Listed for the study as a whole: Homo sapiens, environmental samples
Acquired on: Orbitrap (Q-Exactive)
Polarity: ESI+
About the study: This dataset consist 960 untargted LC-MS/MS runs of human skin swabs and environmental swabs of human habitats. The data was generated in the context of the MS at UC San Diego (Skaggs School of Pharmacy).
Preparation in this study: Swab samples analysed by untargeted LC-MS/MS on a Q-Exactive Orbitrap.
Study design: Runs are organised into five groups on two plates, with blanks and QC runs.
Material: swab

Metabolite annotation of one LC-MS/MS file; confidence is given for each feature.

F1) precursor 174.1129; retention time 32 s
• 128.107 (1000)
• 112.076 (583)
• 97.065 (447) [C6H9O+ (loss of C2H7NO2)]
• 115.076 (445) [C6H11O2+ (loss of C2H5NO)]
• 139.076 (442) [C8H11O2+ (loss of H2O + NH3)]
• 100.112 (388)
• 111.081 (382) [C7H11O+ (loss of CH5NO2)]
• 157.086 (273) [C8H13O3+ (loss of NH3)]
• 84.960 (237)
• 116.071 (229)
• 99.045 (214) [C5H7O2+ (loss of C3H9NO)]
• 128.144 (193)
• 151.940 (182)
• 87.045 (178) [C4H7O2+ (loss of C4H9NO)]
• 129.055 (168) [C6H9O3+ (loss of C2H7N)]
• 159.076 (160)
• 165.007 (141)
• 100.991 (140)
• 101.060 (132) [C5H9O2+ (loss of C3H7NO)]
• 174.113 (131) [C8H16NO3+ (precursor)]
• 86.097 (119)
• 95.050 (118) [C6H7O+ (loss of C2H9NO2)]
• 114.092 (113)
• 127.076 (113) [C7H11O2+ (loss of CH5NO)]
• 129.091 (113) [C7H13O2+ (loss of CH3NO)]
• 130.099 (110)
• 113.072 (105)
• 158.092 (101)
• 129.111 (91)
• 113.080 (91)
• 132.959 (91)
• 93.071 (89)
• 119.002 (89)
• 84.082 (87)
• 148.979 (84)
• 101.117 (78)
Which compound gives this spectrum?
The ion is C8H16NO3+.

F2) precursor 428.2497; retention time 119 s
• 89.060 (1000) [C4H9O2+]
• 411.223 (954) [C18H35O10+ (loss of NH3)]
• 133.086 (557) [C6H13O3+]
• 87.045 (429) [C4H7O2+]
• 111.044 (419) [C6H7O2+]
• 99.045 (418) [C5H7O2+]
• 140.068 (323)
• 155.071 (296) [C8H11O3+]
• 412.226 (293)
• 86.098 (217)
• 261.138 (185)
• 131.072 (177)
• 83.050 (174)
• 177.114 (169) [C11H15NO+•]
• 125.061 (158)
• 150.079 (158)
• 151.098 (82)
• 195.125 (79)
• 137.060 (75) [C8H9O2+]
• 305.163 (70)
• 296.165 (68)
• 107.072 (67)
• 85.030 (65)
• 199.098 (64)
• 95.050 (64)
• 367.201 (58)
• 103.040 (58) [C4H7O3+]
• 127.040 (57) [C6H7O3+]
• 175.098 (57)
• 193.088 (51)
• 129.056 (49)
• 151.082 (47)
• 139.040 (47) [C7H7O3+]
• 323.176 (40)
• 228.137 (39)
• 112.048 (37)
Which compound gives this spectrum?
Ion C18H38NO10+, likely [M+NH4]+ of C18H34O10; structure open.

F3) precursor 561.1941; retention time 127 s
• 561.194 (1000) [C26H34NaO12+ (precursor)]
• 399.141 (143) [C20H24NaO7+ (loss of C6H10O5)]
• 481.262 (71)
• 400.152 (31) [C22H24O7+•]
• 185.044 (22) [C8H9O5+]
• 401.161 (20) [C22H25O7+ (loss of C4H9NaO5)]
• 398.139 (19)
• 139.040 (12) [C7H7O3+]
• 140.070 (10)
• 181.051 (10)
• 369.137 (9) [C12H26NaO11+ (loss of C14H8O)]
• 533.170 (9)
• 167.071 (8)
• 281.138 (8) [C15H21O5+]
• 202.109 (8)
• 482.272 (8)
• 551.171 (6)
• 163.077 (6)
• 217.089 (6)
• 110.073 (6)
Annotation?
Ion C26H34NaO12+, likely [M+Na]+ of C26H34O12; structure open.

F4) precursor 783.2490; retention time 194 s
• 783.246 (1000) [C37H44NaO17+ (precursor)]
• 365.086 (83)
• 81.034 (56) [C5H5O+]
• 440.151 (44)
• 331.124 (41) [C11H23O11+]
• 89.061 (38)
• 441.159 (35)
• 81.071 (28) [C6H9+]
• 91.056 (27)
• 181.050 (21) [C9H9O4+]
• 95.050 (18)
• 519.155 (17)
• 137.060 (17) [C8H9O2+]
• 105.071 (16) [C8H9+]
• 107.050 (14) [C7H7O+]
• 184.075 (14)
• 133.087 (14)
• 425.127 (14) [C14H26NaO13+]
• 131.086 (13) [C10H11+]
• 133.102 (13)
• 79.055 (13) [C6H7+]
• 123.045 (12) [C7H7O2+]
• 83.050 (12) [C5H7O+]
• 117.071 (11) [C9H9+]
• 167.072 (11)
• 489.141 (11)
• 603.739 (10)
• 99.046 (10)
• 107.087 (9)
• 97.066 (9) [C6H9O+]
• 306.186 (9)
• 151.040 (9) [C8H7O3+]
• 322.252 (8)
• 191.072 (8)
• 762.476 (8)
• 129.071 (8) [C10H9+]
What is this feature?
Ion C37H44NaO17+, likely [M+Na]+ of C37H44O17; structure open. Likely class: Lignan glycosides.
Structure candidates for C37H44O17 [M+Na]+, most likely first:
  COc1cc(C(=O)OCC2OC(Oc3c(OC)cc(C4OCC5C(c6cc(OC)c(O)c(OC)c6)OCC45)cc3OC)C(O)C(O)C2O)cc(OC)c1O (in silico): 0.18
  other: 0.82

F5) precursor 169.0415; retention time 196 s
• 169.041 (1000) [C9H10ClO+ (precursor)]
• 105.070 (174) [C8H9+ (loss of CHClO)]
• 141.046 (142) [C8H10Cl+ (loss of CO)]
• 143.044 (30)
• 123.081 (22)
• 81.070 (22) [C6H9+ (loss of C3HClO)]
• 79.055 (20) [C6H7+ (loss of C3H3ClO)]
• 142.050 (18)
• 123.117 (14)
• 106.078 (13)
• 95.086 (13)
• 111.044 (11)
• 91.055 (10) [C7H7+ (loss of C2H3ClO)]
• 93.070 (10) [C7H9+ (loss of C2HClO)]
• 103.055 (10) [C8H7+ (loss of CH3ClO)]
• 106.073 (9)
• 95.050 (9) [C6H7O+ (loss of C3H3Cl)]
• 83.086 (8)
• 113.016 (8) [C6H6Cl+ (loss of C3H4O)]
• 89.071 (7)
• 133.065 (7)
• 111.081 (6)
• 109.065 (6)
• 109.101 (5)
• 107.086 (5)
What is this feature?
Ion C9H10ClO+, likely [M+H]+ of C9H9ClO; structure open. Likely class: Benzene and substituted derivatives.

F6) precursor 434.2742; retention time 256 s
• 227.127 (1000) [C12H19O4+]
• 399.238 (855) [C21H35O7+ (loss of H2O + NH3)]
• 245.138 (843) [C12H21O5+ (loss of C9H19NO3)]
• 229.144 (771) [C12H21O4+]
• 365.278 (632)
• 189.112 (610) [C9H17O4+]
• 125.096 (528) [C8H13O+]
• 109.101 (510) [C8H13+]
• 366.281 (323)
• 240.232 (318) [C15H30NO+ (loss of C6H10O7)]
• 173.118 (317) [C9H17O3+]
• 400.240 (271)
• 97.102 (262) [C7H13+]
• 107.087 (232)
• 126.054 (225)
• 307.277 (196)
• 228.134 (179)
• 81.071 (158)
• 262.218 (152)
• 153.092 (149)
• 230.149 (86)
• 83.087 (82)
• 95.087 (80)
• 417.267 (77)
• 246.144 (76)
• 167.072 (74)
• 381.247 (74) [C18H37O8+ (loss of C3H3N)]
• 209.118 (72)
• 85.066 (71)
• 155.108 (71)
• 109.066 (71) [C7H9O+]
• 135.082 (70)
• 308.280 (66)
• 165.093 (63)
• 97.066 (63)
• 171.103 (62)
What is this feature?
The ion is C21H40NO8+.

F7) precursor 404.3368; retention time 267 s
• 106.087 (1000) [C4H12NO2+]
• 88.076 (491) [C4H10NO+]
• 368.316 (332) [C22H42NO3+ (loss of 2 H2O)]
• 270.242 (314) [C16H32NO2+ (loss of C6H14O3)]
• 386.326 (271) [C22H44NO4+ (loss of H2O)]
• 271.246 (211)
• 95.087 (122)
• 229.143 (105)
• 369.319 (92)
• 369.227 (89)
• 387.330 (84)
• 109.103 (83)
• 404.342 (67) [C22H46NO5+ (precursor)]
• 215.127 (65) [C11H19O4+ (loss of C11H27NO)]
• 125.096 (60) [C8H13O+]
• 81.071 (53) [C6H9+]
• 325.273 (45) [C20H37O3+ (loss of C2H9NO2)]
• 93.070 (44) [C7H9+]
• 107.091 (39)
• 226.220 (39)
• 173.120 (38)
• 83.087 (36)
• 141.093 (35)
• 99.045 (34)
• 97.103 (34)
• 119.087 (33)
• 137.061 (30)
• 133.103 (30)
• 121.103 (30)
• 227.224 (27)
• 89.061 (26)
• 99.082 (26)
• 95.051 (26)
• 118.088 (25)
• 307.254 (25)
• 230.150 (25)
What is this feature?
Ion C22H46NO5+, likely [M+H]+ of C22H45NO5; structure open.
Structure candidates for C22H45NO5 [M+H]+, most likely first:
  CCCCCCCCC(O)C(O)CCCCCCCC(=O)N(CCO)CCO (in silico): 0.15
  other: 0.85

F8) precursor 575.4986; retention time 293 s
• 106.087 (1000) [C4H12NO2+]
• 288.253 (670) [C16H34NO3+]
• 88.076 (402) [C4H10NO+]
• 227.200 (169) [C14H27O2+]
• 289.256 (144)
• 107.090 (43)
• 270.242 (34)
• 228.204 (31)
Best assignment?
The ion is C32H67N2O6+. Likely class: Fatty Acyls.

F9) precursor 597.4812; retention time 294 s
• 310.235 (1000) [C16H33NNaO3+]
• 311.238 (197)
• 311.126 (158)
• 142.939 (43)
Which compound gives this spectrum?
The ion is C32H66N2NaO6+. This ion alone may not settle the call.

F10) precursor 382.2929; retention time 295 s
• 106.087 (1000) [C4H12NO2+]
• 364.284 (803) [C22H38NO3+ (loss of H2O)]
• 88.076 (710) [C4H10NO+]
• 382.295 (315) [C22H40NO4+ (precursor)]
• 365.288 (224)
• 282.206 (169) [C16H28NO3+ (loss of C6H12O)]
• 366.299 (93)
• 280.263 (83) [C18H34NO+ (loss of C4H6O3)]
• 109.101 (68) [C8H13+]
• 321.242 (51) [C20H33O3+ (loss of C2H7NO)]
• 242.175 (41) [C13H24NO3+ (loss of C9H16O)]
• 81.070 (40)
• 283.208 (37)
• 93.070 (36)
• 89.080 (32)
• 107.090 (30)
• 95.086 (30)
• 99.081 (29)
• 151.111 (27)
• 266.211 (26)
• 119.086 (25)
• 99.045 (25)
• 121.101 (22)
• 135.117 (21)
• 133.101 (20)
• 107.085 (20)
Identity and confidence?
The ion is C22H40NO4+.

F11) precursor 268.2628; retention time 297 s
• 268.263 (1000) [C17H34NO+ (precursor)]
• 95.086 (38) [C7H11+ (loss of C10H23NO)]
• 81.070 (22) [C6H9+ (loss of C11H25NO)]
• 109.101 (21) [C8H13+ (loss of C9H21NO)]
• 211.206 (20) [C14H27O+ (loss of C3H7N)]
• 85.102 (18) [C6H13+ (loss of C11H21NO)]
• 251.201 (16)
• 83.086 (15) [C6H11+ (loss of C11H23NO)]
• 90.055 (14)
• 97.102 (13) [C7H13+ (loss of C10H21NO)]
• 123.117 (13) [C9H15+ (loss of C8H19NO)]
• 93.070 (13) [C7H9+ (loss of C10H25NO)]
• 121.101 (12) [C9H13+ (loss of C8H21NO)]
• 107.086 (10) [C8H11+ (loss of C9H23NO)]
• 111.117 (8) [C8H15+ (loss of C9H19NO)]
• 97.065 (7) [C6H9O+ (loss of C11H25N)]
• 135.117 (7) [C10H15+ (loss of C7H19NO)]
• 113.060 (7)
• 233.194 (6)
• 137.132 (6) [C10H17+ (loss of C7H17NO)]
• 99.081 (5) [C6H11O+ (loss of C11H23N)]
• 250.253 (5) [C17H32N+ (loss of H2O)]
• 238.257 (5)
Best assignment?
Ion formula probably C17H34NO+. Possibly formed in the source.

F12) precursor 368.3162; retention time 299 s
• 106.087 (1000) [C4H12NO2+]
• 88.076 (438) [C4H10NO+]
• 368.316 (185) [C22H42NO3+ (precursor)]
• 95.086 (68) [C7H11+]
• 81.070 (54) [C6H9+]
• 307.262 (48) [C20H35O2+ (loss of C2H7NO)]
• 107.091 (40)
• 109.102 (39)
• 123.081 (35)
• 350.305 (29)
• 89.079 (22)
• 227.200 (21)
What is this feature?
The ion is C22H42NO3+. Likely class: Fatty Acyls.

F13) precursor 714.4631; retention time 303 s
• 199.169 (1000) [C12H23O2+]
• 200.173 (131)
• 89.060 (100) [C4H9O2+]
• 133.086 (61) [C6H13O3+]
• 99.044 (43) [C5H7O2+]
• 87.045 (37)
• 111.044 (34)
• 227.200 (29)
• 155.070 (24)
• 125.096 (21)
• 227.127 (21)
Which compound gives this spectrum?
Ion C34H68NO14+, likely [M+NH4]+ of C34H64O14; structure open.

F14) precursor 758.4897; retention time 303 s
• 199.169 (1000) [C12H23O2+]
• 200.172 (139)
• 89.060 (124) [C4H9O2+]
• 133.086 (73) [C6H13O3+]
• 99.044 (48) [C5H7O2+]
• 87.045 (41) [C4H7O2+]
• 111.044 (34)
• 227.201 (34)
• 227.127 (30)
• 155.070 (26)
• 125.096 (21)
• 95.086 (21)
• 177.112 (21)
Which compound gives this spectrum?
Ion C36H72NO15+, likely [M+NH4]+ of C36H68O15; structure open.
Structure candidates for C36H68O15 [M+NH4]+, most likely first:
  CCCCCCCCCC(=O)OCCOCCOCCOCCOCCOCCOCCOCCOCCOCCOC(=O)CCCCC(=O)O: 0.43
  other: 0.57

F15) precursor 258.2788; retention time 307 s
• 258.279 (1000) [C16H36NO+ (precursor)]
• 85.102 (107) [C6H13+ (loss of C10H23NO)]
• 106.087 (83)
• 88.076 (41) [C4H10NO+ (loss of C12H26)]
• 76.076 (40) [C3H10NO+ (loss of C13H26)]
• 90.055 (31)
• 199.172 (21)
• 95.086 (18) [C7H11+ (loss of C9H25NO)]
• 240.268 (13) [C16H34N+ (loss of H2O)]
• 81.070 (12) [C6H9+ (loss of C10H27NO)]
• 86.105 (10)
• 147.065 (9)
• 83.086 (8) [C6H11+ (loss of C10H25NO)]
• 109.103 (8)
• 129.055 (8)
• 101.061 (8)
• 111.045 (7)
• 97.103 (7)
• 240.235 (6)
• 99.082 (5)
What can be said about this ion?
The ion is C16H36NO+.

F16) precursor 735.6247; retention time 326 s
• 106.087 (1000) [C4H12NO2+]
• 368.316 (427) [C22H42NO3+]
• 88.076 (381) [C4H10NO+]
• 369.319 (115)
• 307.263 (57) [C20H35O2+]
• 107.090 (42)
• 350.305 (38)
Best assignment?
The ion is C44H83N2O6+. Likely class: Fatty Acyls.

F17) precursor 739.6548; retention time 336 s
• 106.087 (1000) [C4H12NO2+]
• 370.331 (501) [C22H44NO3+]
• 88.076 (367) [C4H10NO+]
• 371.334 (134)
• 309.278 (112) [C20H37O2+]
• 107.090 (43)
• 352.320 (32)
• 310.282 (25)
Best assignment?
The ion is C44H87N2O6+.

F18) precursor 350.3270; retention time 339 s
• 151.096 (1000) [C6H15O4+ (loss of C13H29N)]
• 89.060 (978)
• 133.086 (235)
• 85.102 (194) [C6H13+]
• 333.301 (148) [C19H41O4+ (loss of NH3)]
• 335.294 (145)
• 95.086 (97) [C7H11+]
• 81.070 (82) [C6H9+]
• 152.100 (82)
• 109.101 (66) [C8H13+]
• 107.071 (65) [C4H11O3+]
• 334.304 (47)
• 90.063 (46)
• 83.086 (42) [C6H11+]
• 97.102 (39)
• 123.117 (32)
• 121.101 (25)
• 135.117 (25)
• 134.089 (24)
• 99.117 (22)
What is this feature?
Ion C19H44NO4+, likely [M+NH4]+ of C19H40O4; structure open. Likely class: Organooxygen compounds.
Structure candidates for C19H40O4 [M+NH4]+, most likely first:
  2-[2-(2-tridecoxyethoxy)ethoxy]ethanol, CCCCCCCCCCCCCOCCOCCOCCO: 0.50
  2-[2-(2-tridecan-2-yloxyethoxy)ethoxy]ethanol, CCCCCCCCCCCC(C)OCCOCCOCCO: 0.09
  other: 0.41

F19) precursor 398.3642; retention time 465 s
• 309.278 (1000) [C20H37O2+ (loss of C4H11NO)]
• 398.363 (443) [C24H48NO3+ (precursor)]
• 310.282 (270)
• 296.295 (213) [C19H38NO+ (loss of C5H10O2)]
• 95.086 (43) [C7H11+]
• 311.291 (41)
• 83.086 (35)
• 97.102 (34)
• 81.070 (32)
• 297.298 (27)
Annotation?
The ion is C24H48NO3+. Likely class: Fatty Acyls.
Structure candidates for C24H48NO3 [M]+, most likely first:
  CCCCCCCCC=CCCCCCCCC(=O)OCC[N+](C)(C)CCO: 0.46
  other: 0.54
